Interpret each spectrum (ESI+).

dict(title="S1", precursorCharge="1+", precursor=150.0585, mz=[84.044, 87.026, 102.055, 104.053, 133.032, 150.058], height=[5, 12, 29, 100, 76, 12], annotation=["C4H6NO+ (loss of CH6OS)", "C4H7S+ (loss of CH5NO2)", "C4H8NO2+ (loss of CH4S)", "C4H10NS+ (loss of CH2O2)", "C5H9O2S+ (loss of NH3)", "precursor"])
Assignment: C5H11NO2S, seen as [M+H]+; assigned to Methionine, CSCCC(N)C(=O)O. Estimated probability 0.91. Elutes at 0.4 min.
Possible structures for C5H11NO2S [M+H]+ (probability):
- Methionine, CSCCC(N)C(=O)O 91%
- none of these 9%

dict(title="S2", precursorCharge="1+", precursor=261.1445, mz=[84.044, 86.096, 88.112, 102.055, 130.050, 132.102, 144.102, 148.060, 156.981, 157.097, 172.043, 174.991, 191.951, 193.002, 229.069, 233.033, 237.956, 261.147], height=[8, 100, 6, 4, 6, 10, 7, 19, 5, 10, 8, 18, 6, 11, 5, 3, 3, 11], annotation=["C4H6NO+", "C5H12N+", "C5H14N+", "", "C5H8NO3+", "C6H14NO2+", "C7H14NO2+", "C5H10NO4+", "", "C7H13N2O2+", "", "", "", "", "", "", "", "precursor"])
Assignment: Likely formula C11H20N2O5 ([M+H]+, ion C11H21N2O5+). Estimated probability 0.84. Elutes at 0.4 min.

dict(title="S3", precursorCharge="1+", precursor=209.1283, mz=[84.081, 84.960, 86.096, 87.044, 90.957, 94.065, 99.007, 103.039, 110.096, 118.065, 120.044, 120.081, 136.076, 136.112, 146.060, 149.096, 149.107, 150.055, 163.086, 163.123, 164.070, 165.139, 174.055, 177.102, 191.118, 192.065, 209.128], height=[1, 2, 1, 1, 1, 13, 1, 1, 2, 3, 3, 1, 6, 1, 10, 1, 3, 5, 1, 5, 1, 3, 6, 1, 5, 9, 100], annotation=["C5H10N+", "", "C5H12N+", "C4H7O2+", "", "C6H8N+", "", "", "C7H12N+ (loss of C4H5NO2)", "C8H8N+ (loss of C3H9NO2)", "C7H6NO+ (loss of C4H11NO)", "C8H10N+ (loss of C3H7NO2)", "C8H10NO+ (loss of C3H7NO)", "C9H14N+ (loss of C2H3NO2)", "C9H8NO+ (loss of C2H9NO)", "C10H13O+ (loss of CH4N2O)", "C9H13N2+ (loss of C2H4O2)", "C8H8NO2+ (loss of C3H9N)", "C9H11N2O+ (loss of C2H6O)", "C10H15N2+ (loss of CH2O2)", "C9H10NO2+ (loss of C2H7N)", "C10H17N2+ (loss of CO2)", "", "C10H13N2O+ (loss of CH4O)", "C11H15N2O+ (loss of H2O)", "", "precursor"])
Assignment: Composition C11H17N2O2+; not identified further. Estimated probability 0.99. Elutes at 0.6 min.

dict(title="S4", precursorCharge="1+", precursor=227.1031, mz=[84.044, 84.081, 98.060, 98.084, 116.071, 181.097, 209.092, 209.128, 227.104], height=[51, 3, 5, 8, 100, 16, 11, 8, 30], annotation=["C4H6NO+", "", "C5H8NO+", "", "C5H10NO2+", "C9H13N2O2+ (loss of CH2O2)", "C10H13N2O3+ (loss of H2O)", "", "precursor"])
Assignment: Composition C10H15N2O4+; not identified further. May be an in-source fragment. Estimated probability 1.00. Elutes at 0.6 min.

dict(title="S5", precursorCharge="1+", precursor=188.0702, mz=[84.081, 86.096, 98.060, 100.076, 114.055, 118.065, 124.076, 128.070, 128.107, 129.110, 140.053, 142.032, 142.042, 142.086, 142.123, 144.081, 144.138, 145.134, 146.060, 146.137, 152.053, 152.071, 170.037, 170.063, 170.118, 188.071], height=[3, 4, 5, 8, 30, 27, 6, 15, 6, 12, 7, 5, 22, 6, 5, 18, 13, 4, 100, 12, 4, 4, 28, 87, 13, 51], annotation=["", "", "", "", "", "C8H8N+ (loss of C3H2O2)", "", "", "", "", "", "", "C10H6O+•", "", "", "C10H10N+ (loss of CO2)", "", "", "C9H8NO+ (loss of C2H2O)", "", "", "", "C11H6O2+•", "", "", "precursor"])
Assignment: Composition C11H10NO2+; not identified further. May be an in-source fragment. Estimated probability 0.97. Elutes at 0.6 min.

dict(title="S6", precursorCharge="1+", precursor=229.1187, mz=[84.044, 86.097, 116.071, 118.086, 138.091, 155.118, 183.113, 229.119], height=[56, 27, 49, 54, 8, 8, 100, 13], annotation=["C4H6NO+", "C5H12N+", "C5H10NO2+", "C5H12NO2+", "C8H12NO+ (loss of C2H5NO3)", "C8H15N2O+ (loss of C2H2O3)", "C9H15N2O2+ (loss of CH2O2)", "precursor"])
Assignment: Tentative: Pyroglutamylvaline (C10H16N2O4, [M+H]+), CC(C)C(NC(=O)C1CCC(=O)N1)C(=O)O, or a close isomer. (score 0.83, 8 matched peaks). Elutes at 0.7 min.

dict(title="S7", precursorCharge="1+", precursor=231.9971, mz=[86.097, 107.073, 124.076, 135.068, 136.075, 163.028, 185.992, 213.986, 231.997], height=[3, 14, 4, 26, 11, 1, 14, 27, 100], annotation=["", "C7H9N+•", "C7H10NO+", "C8H9NO+•", "C8H10NO+ (loss of HBrO)", "", "C7H9BrN+ (loss of CH2O2)", "C8H9BrNO+ (loss of H2O)", "precursor"])
Assignment: Likely formula C8H10BrNO2 ([M+H]+, ion C8H11BrNO2+). Likely class: Pyridines and derivatives. Estimated probability 0.92. Elutes at 1.0 min.
Possible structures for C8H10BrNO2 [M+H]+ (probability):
- 5-(bromomethyl)-4-(hydroxymethyl)-2-methylpyridin-3-ol, Cc1ncc(CBr)c(CO)c1O 20%
- Cc1ncc(CO)c(CBr)c1O (in silico) 15%
- none of these 65%

dict(title="S8", precursorCharge="1+", precursor=229.1190, mz=[84.045, 86.097, 90.948, 113.964, 113.976, 116.071, 118.086, 118.943, 136.953, 138.091, 141.959, 155.118, 159.969, 183.113, 205.988, 211.090, 211.108, 229.119], height=[60, 49, 13, 12, 4, 88, 48, 3, 3, 9, 8, 8, 7, 100, 4, 4, 4, 11], annotation=["C4H6NO+", "C5H12N+", "", "", "", "C5H10NO2+", "C5H12NO2+", "", "", "C8H12NO+ (loss of C2H5NO3)", "", "C8H15N2O+ (loss of C2H2O3)", "", "C9H15N2O2+ (loss of CH2O2)", "", "", "C10H15N2O3+ (loss of H2O)", "precursor"])
Assignment: Level 3: C10H16N2O4 | [M+H]+ | Pyroglutamylvaline or isomer | CC(C)C(NC(=O)C1CCC(=O)N1)C(=O)O. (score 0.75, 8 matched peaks). Elutes at 1.1 min.

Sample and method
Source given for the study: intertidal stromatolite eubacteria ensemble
Acquired on: Q Exactive
Preparation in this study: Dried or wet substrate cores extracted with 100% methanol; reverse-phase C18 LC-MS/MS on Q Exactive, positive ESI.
Extract: methanol (100%)
Method: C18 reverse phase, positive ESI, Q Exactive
Material: stromatolite substrate core
Time: day 2
Core depth: middle
Setting: Middle of pool
Title: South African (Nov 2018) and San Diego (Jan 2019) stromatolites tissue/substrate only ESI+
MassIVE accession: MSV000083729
